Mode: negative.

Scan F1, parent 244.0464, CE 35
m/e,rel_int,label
61.9880,2,
71.0135,17,C3H3O2-
82.0293,2,
110.0244,2,
110.9373,1,
111.0279,2,
115.0033,20,C4H3O4-
128.0349,100,C5H6NO3-
154.9140,1,
216.1392,1,
ID: C9H10NO7-; most likely C9H11NO7 as [M-H]-. No structure assigned. Class: Carboxylic acids and derivatives. tR 2.1 min.
Chance of each structure for C9H11NO7 [M-H]-: 2-[(2R)-2-carboxy-5-oxopyrrolidin-1-yl]butanedioic acid, O=C(O)CC(C(=O)O)N1C(=O)CCC1C(=O)O 29% | 2-[[(Z)-3-carboxyprop-2-enoyl]amino]pentanedioic acid, O=C(O)C=CC(=O)NC(CCC(=O)O)C(=O)O 8% | O=C(O)CC(OC(=O)C1CCC(=O)N1)C(=O)O (in silico) 6% | not listed 57%

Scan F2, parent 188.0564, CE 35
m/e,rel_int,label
68.9234,13,
68.9257,14,
70.0786,14,
72.0451,24,C3H6NO-
76.1023,14,
87.0085,86,C3H3O3-
100.0401,100,C4H6NO2- (loss of C3H4O3)
103.1425,13,
126.0558,33,C6H8NO2- (loss of CH2O3)
144.8978,15,
ID: The ion is C7H10NO5-. tR 4.4 min.

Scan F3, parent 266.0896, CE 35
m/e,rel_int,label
61.9881,28,
132.8958,14,
133.0157,30,
150.0418,100,C5H4N5O-
190.8469,14,
191.8188,13,
219.8453,24,
230.0197,14,
266.0910,19,C10H12N5O4- precursor
ID: The ion is C10H12N5O4-. Class: Purine nucleosides. tR 4.2 min.

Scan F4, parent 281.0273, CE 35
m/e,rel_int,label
79.9571,13,
80.9650,25,HO3S-
124.0070,100,C2H6NO3S-
149.9668,6,
149.9746,6,
149.9827,7,
149.9900,7,
149.9985,5,
150.0068,3,
150.0225,16,C4H8NO3S-
216.9215,4,
237.0369,5,C7H13N2O3S2- (loss of CO2)
ID: C8H13N2O5S2-; most likely C8H14N2O5S2 as [M-H]-. No structure assigned. Class: Carboxylic acids and derivatives. tR 3.5 min.

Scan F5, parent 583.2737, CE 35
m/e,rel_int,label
74.0245,13,C2H4NO2-
99.0085,8,C4H3O3-
102.0556,14,C4H8NO2-
112.9854,7,
113.0720,7,C5H9N2O-
115.9818,7,
128.0350,100,C5H6NO3-
146.0456,18,C5H8NO4-
151.9598,7,
153.0667,23,C7H9N2O2-
263.0500,6,
403.4513,6,
454.2306,13,C20H32N5O7-
583.2706,24,C25H39N6O10- precursor
ID: C25H39N6O10-; most likely C25H40N6O10 as [M-H]-. No structure assigned. Class: Polypeptides. tR 5.2 min.

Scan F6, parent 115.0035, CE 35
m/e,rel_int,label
71.0135,100,C3H3O2- (loss of CO2)
97.9310,22,
115.0036,8,C4H3O4- precursor
ID: The ion is C4H3O4-. May be an in-source fragment. tR 2.2 min.

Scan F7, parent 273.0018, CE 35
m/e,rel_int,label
60.9090,3,
71.0137,4,
78.9587,44,O3P-
85.9128,4,
85.9591,3,
92.9362,3,
93.9353,3,
96.9693,100,H2O4P-
167.9812,3,
ID: C6H10O10P-; most likely C6H11O10P as [M-H]-. No structure assigned. Class: Organooxygen compounds. tR 3.3 min.
Chance of each structure for C6H11O10P [M-H]-: glucuronic acid 1-phosphate, O=C(O)C1OC(OP(=O)(O)O)C(O)C(O)C1O 6% | 6-phospho-2-dehydro-gluconate, O=C(O)C(=O)C(O)C(O)C(O)COP(=O)(O)O 6% | 2,3,4-trihydroxy-6-oxo-5-phosphonooxyhexanoic acid, O=CC(OP(=O)(O)O)C(O)C(O)C(O)C(=O)O 6% | 4,5,6-trihydroxy-2-oxo-3-phosphonooxyhexanoic acid, O=C(O)C(=O)C(OP(=O)(O)O)C(O)C(O)CO 4% | not listed 78%

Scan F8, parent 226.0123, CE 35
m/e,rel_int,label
78.9587,55,O3P-
91.9119,8,
96.9693,100,H2O4P-
128.0349,8,C5H6NO3- (loss of H3PO4)
135.9015,4,
ID: C5H9NO7P-; most likely C5H10NO7P as [M-H]-. No structure assigned. Class: Carboxylic acids and derivatives. tR 1.9 min.
Chance of each structure for C5H10NO7P [M-H]-: gamma-Glutamyl phosphate, NC(CCC(=O)OP(=O)(O)O)C(=O)O 29% | not listed 71%

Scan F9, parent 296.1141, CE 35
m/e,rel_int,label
72.0088,13,C2H2NO2-
73.0291,5,C3H5O2-
101.0241,20,C4H5O3-
147.0447,34,C9H7O2-
164.0713,100,C9H10NO2-
ID: C14H18NO6-; most likely C14H19NO6 as [M-H]-. No structure assigned. Class: Carboxylic acids and derivatives. tR 4.8 min.

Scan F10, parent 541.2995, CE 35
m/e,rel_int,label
60.0912,10,
65.0785,11,
91.1050,10,
127.0510,27,C5H7N2O2-
145.0980,39,C6H13N2O2-
158.1296,14,C7H16N3O-
202.1198,14,C8H16N3O3-
222.1245,55,C11H16N3O2-
223.1084,19,C11H15N2O3-
229.1666,27,C10H21N4O2-
240.1351,60,C11H18N3O3-
273.1573,13,
290.1322,10,
497.2726,100,C22H37N6O7- (loss of C2H4O)
541.2997,64,C24H41N6O8- precursor
ID: C24H41N6O8-; most likely C24H42N6O8 as [M-H]-. No structure assigned. Class: Polypeptides. tR 5.5 min.

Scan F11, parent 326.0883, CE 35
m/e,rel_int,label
50.0205,11,
56.9042,13,
59.0136,51,C2H3O2-
71.0135,25,C3H3O2-
75.0085,22,
85.0292,85,C4H5O2-
95.0134,16,C5H3O2-
99.0085,36,C4H3O3-
105.1220,11,
107.0373,22,C6H5NO-•
113.0241,99,C5H5O3-
132.0871,12,
150.0557,100,C8H8NO2-
151.9351,12,
238.7761,12,
256.7733,11,
ID: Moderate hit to Acetaminophen glucuronide, CC(=O)Nc1ccc(OC2OC(C(=O)O)C(O)C(O)C2O)cc1; C14H17NO8 as [M-H]-. The formula is firmer than the structure. (Organic oxygen compounds / Organooxygen compounds). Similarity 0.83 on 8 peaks. tR 4.3 min.

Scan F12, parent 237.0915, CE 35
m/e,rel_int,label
59.0766,5,
73.0405,5,C2H5N2O-
79.9570,90,
80.9626,5,
80.9649,27,HO3S-
90.8696,4,
99.0086,10,C4H3O3-
101.9406,13,
102.9410,8,
102.9486,10,
106.9805,24,C2H3O3S-
116.9281,8,
124.0072,19,C2H6NO3S-
145.9305,5,
171.1141,6,C8H15N2O2- (loss of H2O2S)
237.0912,100,C8H17N2O4S- precursor
ID: C8H17N2O4S-; most likely C8H18N2O4S as [M-H]-. No structure assigned. Class: Carboxylic acids and derivatives. tR 3.8 min.

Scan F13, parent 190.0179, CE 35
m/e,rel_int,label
57.9618,9,
85.9122,7,
87.0000,8,
100.9334,13,
101.9519,14,
102.9487,12,
104.0907,8,
112.0400,100,C5H6NO2- (loss of CH2O2S)
124.9570,9,
ID: C6H8NO4S-; most likely C6H9NO4S as [M-H]-. No structure assigned. Class: Carboxylic acids and derivatives. tR 5.0 min.
Chance of each structure for C6H9NO4S [M-H]-: 2-methyl-1,3-thiazolidine-2,4-dicarboxylic acid, CC1(C(=O)O)NC(C(=O)O)CS1 14% | 2-(2-oxopropanoylamino)-3-sulfanylpropanoic acid, CC(=O)C(=O)NC(CS)C(=O)O (in silico) 4% | not listed 82%

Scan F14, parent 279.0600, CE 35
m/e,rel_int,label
82.0296,2,
105.9274,4,
110.0244,6,C5H4NO2-
111.0197,10,C4H3N2O2-
128.0350,100,C5H6NO3-
134.8947,1,
136.8914,1,
147.9380,15,
151.0255,3,
200.0564,3,
243.0621,10,C9H11N2O6- (loss of CHNa)
279.0601,3,C10H12N2NaO6- precursor
ID: The ion is C10H12N2NaO6-. Another ion of the same compound would help confirm this. tR 1.9 min.

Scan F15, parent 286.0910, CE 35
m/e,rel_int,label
71.0136,11,C3H3O2-
71.0499,14,C4H7O-
84.9479,3,
88.0401,100,C3H6NO2-
99.0447,5,C5H7O2-
119.9377,3,
144.9699,3,
146.0820,32,C6H12NO3-
149.9073,17,
151.9230,54,
152.9230,4,
167.9179,41,
183.9133,9,
195.9127,19,
218.1031,47,C9H16NO5- (loss of CHNaO2)
239.9023,5,
240.0855,5,C9H15NNaO5- (loss of CH2O2)
259.2509,3,
ID: The ion is C10H17NNaO7-. Class: Carboxylic acids and derivatives. Another ion of the same compound would help confirm this. tR 4.9 min.

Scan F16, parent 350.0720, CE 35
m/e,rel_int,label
73.0293,2,
87.0085,100,C3H3O3-
98.0608,15,C5H8NO-
100.0402,3,
130.0757,1,
133.0154,4,
150.0419,22,C5H4N5O-
170.0453,9,
266.9187,1,
269.3163,1,
282.0845,10,C10H12N5O5- (loss of CHNaO2)
328.9832,2,
ID: C11H13N5NaO7-; most likely C10H13N5O5 as [M-H+HCOONa]-. No structure assigned. Another ion of the same compound would help confirm this. tR 4.1 min.

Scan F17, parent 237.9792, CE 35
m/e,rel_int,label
55.9252,4,
56.9801,27,C2HS-
57.9753,25,CNS-
126.0016,100,C5H4NOS-
143.1255,3,
158.1687,4,
169.9915,14,C6H4NO3S- (loss of CHNaO2)
212.1448,4,
ID: C7H5NNaO5S-; most likely C6H5NO3S as [M-H+HCOONa]-. No structure assigned. Another ion of the same compound would help confirm this. tR 6.3 min.

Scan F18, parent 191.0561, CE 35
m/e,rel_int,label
55.0187,10,C3H3O-
55.8999,4,
56.9429,7,
58.9587,17,
59.0135,7,C2H3O2-
61.9881,5,
81.0481,5,
81.9474,5,
82.8835,4,
85.0293,11,C4H5O2-
87.0085,19,C3H3O3-
91.0400,4,C3H7O3-
99.0085,100,C4H3O3- (loss of C3H8O3)
102.9485,41,
111.0085,34,C5H3O3- (loss of C2H8O3)
126.8473,4,
146.9384,7,
ID: The ion is C7H11O6-. tR 3.8 min.

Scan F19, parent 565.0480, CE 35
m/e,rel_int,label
78.9587,100,O3P-
83.0585,6,
96.9693,43,H2O4P-
111.0199,8,C4H3N2O2-
149.9772,9,
149.9861,16,
149.9942,9,
150.0030,8,
150.0110,7,
158.9252,12,
174.8006,6,
211.0013,10,C5H8O7P-
241.0117,9,C6H10O8P-
272.9579,8,
323.0282,68,C9H12N2O9P-
384.9846,12,C9H11N2O11P2-
530.7965,6,
565.0467,15,C15H23N2O17P2- precursor
ID: C15H23N2O17P2-; most likely C15H24N2O17P2 as [M-H]-. No structure assigned. Class: Pyrimidine nucleotides. tR 6.0 min.
Chance of each structure for C15H24N2O17P2 [M-H]-: Uridine diphosphate glucose, O=c1nc(O)ccn1C1OC(COP(=O)(O)OP(=O)(O)OC2OC(CO)C(O)C(O)C2O)C(O)C1O 30% | O=CC(O)C(O)C(O)C(CO)OP(=O)(OCC1OC(n2ccc(=O)[nH]c2=O)C(O)C1O)OP(=O)(O)O 12% | O=c1ccn(C2OC(COP(=O)(O)OP(=O)(O)OC3OC(C(O)CO)C(O)C3O)C(O)C2O)c(=O)[nH]1 6% | O=c1ccn(C2OC(COP(=O)(O)OP(=O)(O)OCC3(O)OC(CO)C(O)C3O)C(O)C2O)c(=O)[nH]1 5% | O=c1ccn(C2OC(COP(=O)(O)OP(=O)(O)OCC3OC(O)C(O)C(O)C3O)C(O)C2O)c(=O)[nH]1 4% | not listed 43%

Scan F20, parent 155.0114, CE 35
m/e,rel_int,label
62.9638,57,
78.9587,100,O3P- (loss of C3H8O2)
80.9744,95,H2O3P- (loss of C3H6O2)
96.9598,36,
96.9693,39,H2O4P- (loss of C3H6O)
111.0197,19,
126.9032,44,
136.9176,3,
155.0112,13,C3H8O5P- precursor
ID: The ion is C3H8O5P-. Class: Organic phosphonic acids and derivatives. tR 1.8 min.

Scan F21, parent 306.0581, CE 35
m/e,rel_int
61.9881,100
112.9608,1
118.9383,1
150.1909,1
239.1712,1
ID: The ion is best explained as C9H12N3O9-. tR 2.9 min.

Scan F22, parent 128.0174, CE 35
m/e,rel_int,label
57.9754,100,CNS- (loss of C4H6O)
58.9958,33,C2H3S- (loss of C3H3NO)
69.0052,8,
74.9908,10,C2H3OS- (loss of C3H3N)
81.0925,7,
84.0453,11,C4H6NO- (loss of CS)
86.0067,23,C3H4NS- (loss of C2H2O)
101.0064,68,C4H5OS- (loss of HCN)
128.0174,21,C5H6NOS- precursor
ID: The ion is C5H6NOS-. tR 5.8 min.

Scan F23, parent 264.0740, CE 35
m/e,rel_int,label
92.0251,7,C4H2N3-
128.0350,100,C5H6NO3-
135.0309,21,C5H3N4O-
ID: The ion is C10H10N5O4-. Class: Carboxylic acids and derivatives. tR 1.9 min.

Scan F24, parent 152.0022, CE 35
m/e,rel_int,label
71.0210,2,
71.0344,2,
79.9571,100,
80.9649,11,HO3S- (loss of C3H5NO)
88.0400,15,C3H6NO2- (loss of O2S)
106.9805,30,C2H3O3S- (loss of CH3NO)
108.0200,22,
109.0232,5,
126.0310,3,
152.0020,55,C3H6NO4S- precursor
ID: C3H6NO4S-; most likely C3H7NO4S as [M-H]-. No structure assigned. Class: Organic sulfonic acids and derivatives. tR 1.2 min.
Chance of each structure for C3H7NO4S [M-H]-: 2-formamidoethanesulfonic acid, O=CNCCS(=O)(=O)O (in silico) 19% | not listed 81%

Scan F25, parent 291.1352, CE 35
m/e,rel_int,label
142.0659,100,C10H8N-
143.0694,1,
186.0557,32,C11H8NO2-
ID: The ion is C15H19N2O4-. Another ion of the same compound would help confirm this. tR 5.5 min.

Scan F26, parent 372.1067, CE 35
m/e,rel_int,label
70.9462,2,
78.9587,40,O3P-
96.9693,100,H2O4P-
101.0242,2,
101.9407,6,
111.0199,2,
126.9485,2,
130.0871,8,C6H12NO2-
138.9800,7,C2H4O5P-
145.9306,7,
146.9602,2,
152.1584,2,
164.0342,2,
174.9557,5,
210.2434,2,
235.9262,3,
304.9140,3,
352.1227,2,
ID: C12H23NO10P-; most likely C12H24NO10P as [M-H]-. No structure assigned. Class: Carboxylic acids and derivatives. tR 3.6 min.

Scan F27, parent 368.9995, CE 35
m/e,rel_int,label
78.9587,39,O3P-
96.9693,100,H2O4P-
138.9800,4,C2H4O5P-
144.9139,2,
158.9249,6,
176.9360,6,
199.0009,4,C4H8O7P-
257.0145,2,
271.0226,7,C7H12O9P- (loss of H3PO4)
358.8268,2,
368.9982,10,C7H15O13P2- precursor
ID: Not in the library, but it fragments like Fructose 1,6-biphosphate (O=C(C(O)COP(=O)(O)O)C(O)C(O)COP(=O)(O)O) offset by +30.0106 = +CH2O. So [M-H]- of C7H16O13P2. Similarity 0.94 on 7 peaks. tR 3.0 min.

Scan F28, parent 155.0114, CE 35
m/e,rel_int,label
55.9619,1,
62.9638,56,
78.9587,100,O3P- (loss of C3H8O2)
79.9570,2,
80.8976,1,
80.9744,98,H2O3P- (loss of C3H6O2)
96.9693,52,H2O4P- (loss of C3H6O)
105.8956,1,
125.8282,1,
126.9033,9,
136.9177,5,
140.1529,1,
155.0111,15,C3H8O5P- precursor
ID: The ion is C3H8O5P-. Class: Organic phosphonic acids and derivatives. tR 1.1 min.

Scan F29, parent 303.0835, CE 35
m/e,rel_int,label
101.9407,28,
106.8972,5,
124.0403,20,C6H6NO2-
125.0352,45,C5H5N2O2-
128.0353,5,C5H6NO3-
133.9559,4,
145.9304,19,
167.0458,18,C7H7N2O3-
190.9683,6,
257.0777,100,C10H13N2O6- (loss of CH2O2)
295.3338,5,
ID: The ion is C11H15N2O8-. Class: Pyrimidine nucleosides. tR 4.2 min.

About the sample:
Organism or sample type: Homo sapiens
Instrument: Thermo Fusion Tribrid Orbitrap
Study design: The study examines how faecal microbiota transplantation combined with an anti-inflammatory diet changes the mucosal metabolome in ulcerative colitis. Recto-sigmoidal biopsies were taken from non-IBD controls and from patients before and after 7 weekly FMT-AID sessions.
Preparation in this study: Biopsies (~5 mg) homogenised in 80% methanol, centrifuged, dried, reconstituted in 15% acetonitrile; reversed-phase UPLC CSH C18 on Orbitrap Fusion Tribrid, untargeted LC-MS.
Run details: material: colon biopsy; treatment: after FMT-AID; clinical group: ulcerative colitis; chromatography: Reversed phase; ACQUITY UPLC CSH C18 (100 x 1 mm, 1.7 um)
Data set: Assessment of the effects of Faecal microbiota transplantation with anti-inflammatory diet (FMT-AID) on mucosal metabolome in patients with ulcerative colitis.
